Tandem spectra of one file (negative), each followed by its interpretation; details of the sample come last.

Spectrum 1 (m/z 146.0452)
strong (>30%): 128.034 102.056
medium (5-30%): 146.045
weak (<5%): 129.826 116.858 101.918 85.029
Composition C5H8NO4-; not identified further. Observed at 8.0 min. CE 30.
Fragment ions: 146.045 = C5H8NO4- (precursor); 128.034 = C5H6NO3- loss of H2O; 102.056 = C4H8NO2- loss of CO2

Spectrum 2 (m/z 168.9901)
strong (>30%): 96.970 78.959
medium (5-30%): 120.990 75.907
Likely formula C3H7O6P ([M-H]-, ion C3H6O6P-). Observed at 8.0 min. CE 30.
Fragment ions: 96.970 = H2O4P- loss of C3H4O2; 78.959 = O3P- loss of C3H6O3
Chance of each structure for C3H7O6P [M-H]-: Dihydroxyacetone phosphate, O=C(CO)COP(=O)(O)O: 0.18; other: 0.82

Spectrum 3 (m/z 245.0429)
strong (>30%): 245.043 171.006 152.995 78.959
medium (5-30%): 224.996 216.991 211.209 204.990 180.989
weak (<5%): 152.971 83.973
Composition C6H14O8P-; not identified further. Observed at 8.0 min. CE 30.
Fragment ions: 245.043 = C6H14O8P- (precursor); 180.989 = C4H6O6P- loss of C2H8O2; 171.006 = C3H8O6P- loss of C3H6O2; 152.995 = C3H6O5P- loss of C3H8O3; 78.959 = O3P- loss of C6H14O5

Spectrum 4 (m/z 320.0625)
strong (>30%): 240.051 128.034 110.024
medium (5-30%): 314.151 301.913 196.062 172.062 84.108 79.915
Likely formula C11H15NO10 ([M-H]-, ion C11H14NO10-). Class: Carboxylic acids and derivatives. Observed at 8.0 min. CE 30.
Fragment ions: 240.051 = C10H10NO6- loss of CH4O4; 196.062 = C9H10NO4- loss of C2H4O6; 172.062 = C7H10NO4- loss of C4H4O6; 128.034 = C5H6NO3- loss of C6H8O7; 110.024 = C5H4NO2-
Chance of each structure for C11H15NO10 [M-H]-: O=C(O)CCC(NC(=O)CC(O)(CC(=O)O)C(=O)O)C(=O)O: 0.47; O=C(O)CCC(NC(=O)C(O)(CC(=O)O)CC(=O)O)C(=O)O: 0.30; other: 0.23

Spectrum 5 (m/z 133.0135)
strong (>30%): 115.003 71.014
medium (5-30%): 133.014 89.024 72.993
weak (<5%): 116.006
Composition C4H5O5-; not identified further. Observed at 8.0 min. CE 30.
Fragment ions: 133.014 = C4H5O5- (precursor); 115.003 = C4H3O4- loss of H2O; 89.024 = C3H5O3- loss of CO2; 72.993 = C2HO3- loss of C2H4O2; 71.014 = C3H3O2- loss of CH2O3

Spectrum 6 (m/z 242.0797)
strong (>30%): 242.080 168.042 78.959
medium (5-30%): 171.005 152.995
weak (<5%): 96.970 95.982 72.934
Composition C7H17NO6P-; not identified further. Observed at 8.0 min. CE 30.
Fragment ions: 242.080 = C7H17NO6P- (precursor); 171.005 = C3H8O6P- loss of C4H9N; 168.042 = C4H11NO4P- loss of C3H6O2; 152.995 = C3H6O5P- loss of C4H11NO; 78.959 = O3P- loss of C7H17NO3

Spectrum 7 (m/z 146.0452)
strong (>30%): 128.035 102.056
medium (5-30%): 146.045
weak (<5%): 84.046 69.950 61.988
Composition C5H8NO4-; not identified further. Class: Carboxylic acids and derivatives. Observed at 8.0 min. CE 30.
Fragment ions: 146.045 = C5H8NO4- (precursor); 128.035 = C5H6NO3- loss of H2O; 102.056 = C4H8NO2- loss of CO2

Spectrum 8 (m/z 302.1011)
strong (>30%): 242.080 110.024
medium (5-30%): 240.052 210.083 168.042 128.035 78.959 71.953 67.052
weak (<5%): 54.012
Composition C9H21NO8P-; not identified further. Observed at 8.1 min. CE 30.
Fragment ions: 242.080 = C7H17NO6P- loss of C2H4O2; 168.042 = C4H11NO4P- loss of C5H10O4; 128.035 = C5H6NO3- loss of C4H15O5P; 110.024 = C5H4NO2- loss of C4H17O6P; 78.959 = O3P-
Chance of each structure: Glycero-3-phosphocholine, C[N+](C)(C)CCOP(=O)([O-])OCC(O)CO as [M+HCOO]-: 0.28; CN(C)CCOP(=O)(O)OCC(O)CO as [M+CH3COO]-: 0.09; beta-glycerylphosphocholine, C[N+](C)(C)CCOP(=O)([O-])OC(CO)CO as [M+HCOO]-: 0.05; other: 0.58

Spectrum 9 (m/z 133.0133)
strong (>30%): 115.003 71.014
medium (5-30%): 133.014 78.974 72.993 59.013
Composition C4H5O5-; not identified further. Observed at 8.1 min. CE 30.
Fragment ions: 133.014 = C4H5O5- (precursor); 115.003 = C4H3O4- loss of H2O; 72.993 = C2HO3- loss of C2H4O2; 71.014 = C3H3O2- loss of CH2O3; 59.013 = C2H3O2- loss of C2H2O3

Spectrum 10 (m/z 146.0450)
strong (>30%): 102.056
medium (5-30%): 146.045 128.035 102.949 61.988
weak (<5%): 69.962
Composition C5H8NO4-; not identified further. Observed at 8.1 min. CE 30.
Fragment ions: 146.045 = C5H8NO4- (precursor); 128.035 = C5H6NO3- loss of H2O; 102.056 = C4H8NO2- loss of CO2

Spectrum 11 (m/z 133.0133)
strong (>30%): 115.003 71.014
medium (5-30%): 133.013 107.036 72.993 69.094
Composition C4H5O5-; not identified further. Observed at 8.1 min. CE 30.
Fragment ions: 133.013 = C4H5O5- (precursor); 115.003 = C4H3O4- loss of H2O; 72.993 = C2HO3- loss of C2H4O2; 71.014 = C3H3O2- loss of CH2O3

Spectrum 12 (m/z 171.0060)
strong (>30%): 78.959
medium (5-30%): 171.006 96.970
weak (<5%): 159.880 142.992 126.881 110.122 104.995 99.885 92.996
Likely formula C3H9O6P ([M-H]-, ion C3H8O6P-). Observed at 8.1 min. CE 30.
Fragment ions: 171.006 = C3H8O6P- (precursor); 96.970 = H2O4P- loss of C3H6O2; 78.959 = O3P- loss of C3H8O3
Chance of each structure for C3H9O6P [M-H]-: Glycerol 3-phosphate, O=P(O)(O)OCC(O)CO: 0.32; Glycerol 2-phosphate, O=P(O)(O)OC(CO)CO: 0.13; 1,1-dihydroxypropan-2-yl dihydrogen phosphate, CC(OP(=O)(O)O)C(O)O: 0.03; other: 0.52

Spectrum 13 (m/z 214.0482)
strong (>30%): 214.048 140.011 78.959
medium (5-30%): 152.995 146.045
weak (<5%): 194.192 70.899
Composition C5H13NO6P-; not identified further. Class: Glycerophospholipids. Observed at 8.1 min. CE 30.
Fragment ions: 214.048 = C5H13NO6P- (precursor); 152.995 = C3H6O5P- loss of C2H7NO; 140.011 = C2H7NO4P- loss of C3H6O2; 78.959 = O3P- loss of C5H13NO3

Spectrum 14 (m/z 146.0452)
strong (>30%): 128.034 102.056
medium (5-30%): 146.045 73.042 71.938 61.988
Composition C5H8NO4-; not identified further. Observed at 8.2 min. CE 30.
Fragment ions: 146.045 = C5H8NO4- (precursor); 128.034 = C5H6NO3- loss of H2O; 102.056 = C4H8NO2- loss of CO2

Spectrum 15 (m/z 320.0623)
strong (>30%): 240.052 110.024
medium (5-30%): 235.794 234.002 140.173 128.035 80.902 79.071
Likely formula C11H15NO10 ([M-H]-, ion C11H14NO10-). Observed at 8.2 min. CE 30.
Fragment ions: 240.052 = C10H10NO6- loss of CH4O4; 128.035 = C5H6NO3- loss of C6H8O7; 110.024 = C5H4NO2-
Chance of each structure for C11H15NO10 [M-H]-: O=C(O)CCC(NC(=O)CC(O)(CC(=O)O)C(=O)O)C(=O)O: 0.47; O=C(O)CCC(NC(=O)C(O)(CC(=O)O)CC(=O)O)C(=O)O: 0.30; other: 0.23

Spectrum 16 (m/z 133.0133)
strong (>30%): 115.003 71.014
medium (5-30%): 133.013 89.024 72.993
Composition C4H5O5-; not identified further. Observed at 8.2 min. CE 30.
Fragment ions: 133.013 = C4H5O5- (precursor); 115.003 = C4H3O4- loss of H2O; 89.024 = C3H5O3- loss of CO2; 72.993 = C2HO3- loss of C2H4O2; 71.014 = C3H3O2- loss of CH2O3

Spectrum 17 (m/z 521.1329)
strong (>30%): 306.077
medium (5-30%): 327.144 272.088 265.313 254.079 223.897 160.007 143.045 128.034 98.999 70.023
Not annotated. Observed at 8.2 min. CE 30.

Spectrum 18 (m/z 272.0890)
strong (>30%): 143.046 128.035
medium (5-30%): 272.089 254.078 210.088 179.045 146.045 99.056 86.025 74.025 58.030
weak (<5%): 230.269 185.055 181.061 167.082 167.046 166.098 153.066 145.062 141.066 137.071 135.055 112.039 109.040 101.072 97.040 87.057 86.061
Composition C10H14N3O6-; not identified further. Class: Carboxylic acids and derivatives. May be an in-source fragment of scan 17. Observed at 8.2 min. CE 30.
Fragment ions: 272.089 = C10H14N3O6- (precursor); 254.078 = C10H12N3O5- loss of H2O; 210.088 = C9H12N3O3- loss of CH2O3; 179.045 = C8H7N2O3- loss of C2H7NO3; 146.045 = C5H8NO4- loss of C5H6N2O2; 143.046 = C5H7N2O3- loss of C5H7NO3; 128.035 = C5H6NO3- loss of C5H8N2O3; 99.056 = C4H7N2O- loss of C6H7NO5; 86.025 = C3H4NO2- loss of C7H10N2O4; 74.025 = C2H4NO2- loss of C8H10N2O4; 58.030 = C2H4NO-

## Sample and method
Instrument: Thermo Q Exactive HF hybrid Orbitrap
Study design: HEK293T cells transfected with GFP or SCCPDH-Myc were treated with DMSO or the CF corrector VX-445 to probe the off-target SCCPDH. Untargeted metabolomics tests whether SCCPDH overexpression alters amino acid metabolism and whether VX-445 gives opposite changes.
Run type: pooled QC
Sample metadata: chromatography: HILIC; XBridge BEH Amide (100 x 2.1mm,2.5um); material: HEK cells
Data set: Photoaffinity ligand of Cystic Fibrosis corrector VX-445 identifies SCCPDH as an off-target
